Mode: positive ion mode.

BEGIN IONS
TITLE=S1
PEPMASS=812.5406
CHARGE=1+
184.0738 100
812.5369 55 precursor
753.4797 13
810.6016 12
629.4846 10
313.2642 8
627.5427 8
809.3871 7
146.9807 6 C2H5NaO4P+
628.4824 6
END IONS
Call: Ion formula C42H80NNaO10P+; adduct and structure open. Class: Glycerophospholipids. This ion alone may not settle the call. Retention time: 10.9 min.

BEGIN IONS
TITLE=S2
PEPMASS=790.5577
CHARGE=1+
184.0730 100 C5H15NO4P+
790.5620 41 precursor
185.0773 6
788.6213 5
772.5620 3
787.6050 3
788.5478 3
124.9989 2
END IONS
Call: Ion C42H81NO10P+, likely [M+H]+ of C42H80NO10P; structure open. Class: Glycerophospholipids. Retention time: 11.0 min.

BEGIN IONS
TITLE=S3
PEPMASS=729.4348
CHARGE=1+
365.2222 100 C23H29N2O2+
364.2109 39
253.0973 22 C15H13N2O2+
366.2270 22
252.0908 21
265.0957 14 C16H13N2O2+
184.0759 10 C12H10NO+
367.2211 4
254.1031 4
251.0816 4 C15H11N2O2+
END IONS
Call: Ion formula C46H57N4O4+; adduct and structure open. Class: Anthracenes. Retention time: 11.1 min.

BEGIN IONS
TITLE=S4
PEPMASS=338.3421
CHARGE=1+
338.3416 100 precursor
321.3162 10 C22H41O+ (loss of NH3)
303.3058 5 C22H39+ (loss of H2O + NH3)
97.1011 4 C7H13+
121.1002 3 C9H13+
111.1171 3 C8H15+
135.1158 3 C10H15+
83.0843 3 C6H11+
322.3176 3
100.0753 3 C5H10NO+
END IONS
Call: Ion C22H44NO+, likely [M+H]+ of C22H43NO; structure open. Class: Fatty Acyls. Retention time: 11.9 min.

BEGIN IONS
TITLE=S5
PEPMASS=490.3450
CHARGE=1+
473.3205 100 C29H46O3P+ (loss of NH3)
361.1945 80 C21H30O3P+
305.1274 39 C17H22O3P+
417.2569 30 C25H38O3P+ (loss of C4H11N)
249.0657 23 C13H14O3P+
474.3297 23
362.1953 13
418.2651 12
250.0652 11
306.1563 10
END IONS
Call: Ion formula C29H49NO3P+; adduct and structure open. This ion alone may not settle the call. Retention time: 12.0 min.

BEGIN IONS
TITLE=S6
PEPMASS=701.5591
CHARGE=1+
184.0728 100 C5H15NO4P+
701.5587 32 precursor
185.0774 7
125.0027 4
86.0957 3
END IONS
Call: Lipid: SM 34:2;O2 (C39H77N2O6P, [M+H]+). Sum composition; the individual chains are not resolved. Retention time: 12.1 min.

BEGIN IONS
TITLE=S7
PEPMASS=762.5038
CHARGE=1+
621.4854 100 C41H65O4+
762.5052 71 precursor
101.0687 47
622.4952 38 C37H69NO4P+
184.0739 13
601.5161 10 C39H69O4+
760.5618 10
742.5341 8
117.0691 7 C9H9+
147.1167 6 C11H15+
END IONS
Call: Ion formula C43H73NO8P+; adduct and structure open. Class: Glycerophospholipids. Retention time: 12.4 min.

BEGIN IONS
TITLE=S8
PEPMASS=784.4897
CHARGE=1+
184.0732 100
784.4886 82 precursor
643.4660 43
164.0071 26 C2H8NNaO4P+
120.9655 22
625.5144 20
766.5280 18
741.4467 18 C41H67NaO8P+ (loss of C2H5N)
742.4410 15 C40H66NNaO8P+ (loss of C3H6)
767.5377 14
END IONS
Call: Ion formula C43H72NNaO8P+; adduct and structure open. Class: Glycerophospholipids. This ion alone may not settle the call. Retention time: 12.4 min.

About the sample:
Mass spectrometer: maXis
Preparation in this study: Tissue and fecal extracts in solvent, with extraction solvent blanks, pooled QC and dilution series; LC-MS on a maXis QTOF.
Run type: pooled QC
Project: CalTech murine model autism study
Accession: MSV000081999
